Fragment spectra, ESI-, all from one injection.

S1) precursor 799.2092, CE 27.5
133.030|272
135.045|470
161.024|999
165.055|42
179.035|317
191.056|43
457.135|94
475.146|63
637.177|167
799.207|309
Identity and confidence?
Likely formula C38H40O19 ([M-H]-, ion C38H39O19-).

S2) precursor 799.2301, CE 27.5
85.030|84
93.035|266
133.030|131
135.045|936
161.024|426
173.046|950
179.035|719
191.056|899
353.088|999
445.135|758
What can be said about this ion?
Assigned ions: 353.088 C16H17O9-, 191.056 C7H11O6-, 173.046 C7H9O5-, 135.045 C8H7O2-. Ion formula C35H43O21-; adduct and structure open.

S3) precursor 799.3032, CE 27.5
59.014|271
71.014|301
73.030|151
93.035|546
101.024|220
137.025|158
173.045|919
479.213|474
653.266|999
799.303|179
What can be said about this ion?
Assigned ions: 653.266 C28H45O17-, 479.213 C21H35O12-, 173.045 C7H9O5-, 93.035 C6H5O-, 71.014 C3H3O2-, 59.014 C2H3O2-. Likely formula C37H52O19 ([M-H]-, ion C37H51O19-).

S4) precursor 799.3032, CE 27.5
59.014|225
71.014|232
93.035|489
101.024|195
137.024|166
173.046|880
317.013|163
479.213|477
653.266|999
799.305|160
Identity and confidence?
Fragments: 653.266 C28H45O17-, 173.046 C7H9O5-, 93.035 C6H5O-. Likely formula C37H52O19 ([M-H]-, ion C37H51O19-).

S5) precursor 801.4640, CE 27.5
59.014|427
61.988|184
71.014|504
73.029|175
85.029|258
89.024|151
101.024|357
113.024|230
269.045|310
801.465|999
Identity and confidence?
Assigned ions: 101.024 C4H5O3-, 71.014 C3H3O2-, 59.014 C2H3O2-. Ion formula C41H69O15-; adduct and structure open.

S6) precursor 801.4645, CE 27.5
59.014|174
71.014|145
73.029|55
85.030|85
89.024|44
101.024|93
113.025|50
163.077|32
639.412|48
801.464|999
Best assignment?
Main product ions: 101.024 C4H5O3-, 71.014 C3H3O2-, 59.014 C2H3O2-. Ion formula C41H69O15-; adduct and structure open. Class: Steroids and steroid derivatives.

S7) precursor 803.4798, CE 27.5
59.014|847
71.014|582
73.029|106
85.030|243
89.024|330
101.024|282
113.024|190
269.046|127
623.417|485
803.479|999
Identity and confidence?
Main product ions: 101.024 C4H5O3-, 89.024 C3H5O3-, 71.014 C3H3O2-, 59.014 C2H3O2-. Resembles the [M+HCOO]- spectrum of Mogroside IIA1 (CC(CCC(OC1OC(COC2OC(CO)C(O)C(O)C2O)C(O)C(O)C1O)C(C)(C)O)C1CCC2(C)C3CC=C4C(CCC(O)C4(C)C)C3(C)C(O)CC12C, m/z 845.4904); the precursor differs by -C2H2O. Formula C40H70O13, [M+HCOO]-. The link is tentative.

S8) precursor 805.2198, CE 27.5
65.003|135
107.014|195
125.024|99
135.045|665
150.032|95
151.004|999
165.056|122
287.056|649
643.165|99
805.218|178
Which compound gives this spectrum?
Main product ions: 287.056 C15H11O6-, 165.056 C9H9O3-, 135.045 C8H7O2-, 125.024 C6H5O3-, 65.003 C4HO-. Likely formula C37H42O20 ([M-H]-, ion C37H41O20-). Class: Flavonoids.

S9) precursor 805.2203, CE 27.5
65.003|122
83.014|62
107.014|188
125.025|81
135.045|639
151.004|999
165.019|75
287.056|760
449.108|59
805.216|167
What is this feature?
Fragment formulas: 287.056 C15H11O6-, 135.045 C8H7O2-, 125.025 C6H5O3-, 65.003 C4HO-. Likely formula C37H42O20 ([M-H]-, ion C37H41O20-). Class: Flavonoids.

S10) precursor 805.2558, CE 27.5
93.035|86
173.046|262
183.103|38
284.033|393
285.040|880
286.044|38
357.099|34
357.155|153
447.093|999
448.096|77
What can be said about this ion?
Unknown.

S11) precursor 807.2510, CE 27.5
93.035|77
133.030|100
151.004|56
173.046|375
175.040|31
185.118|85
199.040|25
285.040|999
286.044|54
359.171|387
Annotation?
No confident match or formula.

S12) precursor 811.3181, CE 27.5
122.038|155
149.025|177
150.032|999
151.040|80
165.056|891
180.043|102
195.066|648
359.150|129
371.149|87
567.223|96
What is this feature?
Fragment formulas: 359.150 C20H23O6-, 195.066 C10H11O4-, 165.056 C9H9O3-, 149.025 C8H5O3-. Likely formula C42H52O16 ([M-H]-, ion C42H51O16-).

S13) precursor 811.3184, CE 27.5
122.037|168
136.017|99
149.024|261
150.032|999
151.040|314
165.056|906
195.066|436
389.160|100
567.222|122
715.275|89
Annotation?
Main product ions: 195.066 C10H11O4-, 165.056 C9H9O3-, 151.040 C8H7O3-. Likely formula C42H52O16 ([M-H]-, ion C42H51O16-).

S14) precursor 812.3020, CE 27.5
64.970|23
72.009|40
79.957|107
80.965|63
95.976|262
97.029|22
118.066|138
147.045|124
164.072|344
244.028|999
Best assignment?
Unknown.

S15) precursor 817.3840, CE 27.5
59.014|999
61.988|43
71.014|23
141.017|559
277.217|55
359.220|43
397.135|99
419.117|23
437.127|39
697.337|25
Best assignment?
Unknown.

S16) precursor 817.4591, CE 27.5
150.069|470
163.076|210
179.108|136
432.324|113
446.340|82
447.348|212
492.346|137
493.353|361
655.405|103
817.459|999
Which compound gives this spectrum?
Peaks explained: 493.353 C29H49O6-, 447.348 C28H47O4-, 179.108 C11H15O2-, 163.076 C10H11O2-. Likely formula C41H70O16 ([M-H]-, ion C41H69O16-).

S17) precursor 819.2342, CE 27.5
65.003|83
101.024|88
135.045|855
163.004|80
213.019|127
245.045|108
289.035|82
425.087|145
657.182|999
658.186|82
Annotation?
Fragment formulas: 657.182 C32H33O15-, 289.035 C14H9O7-, 245.045 C13H9O5-, 135.045 C8H7O2-, 101.024 C4H5O3-, 65.003 C4HO-. Likely formula C38H44O20 ([M-H]-, ion C38H43O20-).

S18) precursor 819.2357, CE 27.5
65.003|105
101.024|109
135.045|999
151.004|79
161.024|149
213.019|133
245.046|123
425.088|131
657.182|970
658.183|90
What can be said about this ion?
Likely formula C38H44O20 ([M-H]-, ion C38H43O20-).

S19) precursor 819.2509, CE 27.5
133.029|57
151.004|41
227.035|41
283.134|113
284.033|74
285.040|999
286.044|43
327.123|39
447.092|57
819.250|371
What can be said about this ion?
No annotation.

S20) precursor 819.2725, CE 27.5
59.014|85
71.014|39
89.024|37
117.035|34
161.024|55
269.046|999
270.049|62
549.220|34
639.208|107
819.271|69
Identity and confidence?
No confident match or formula.
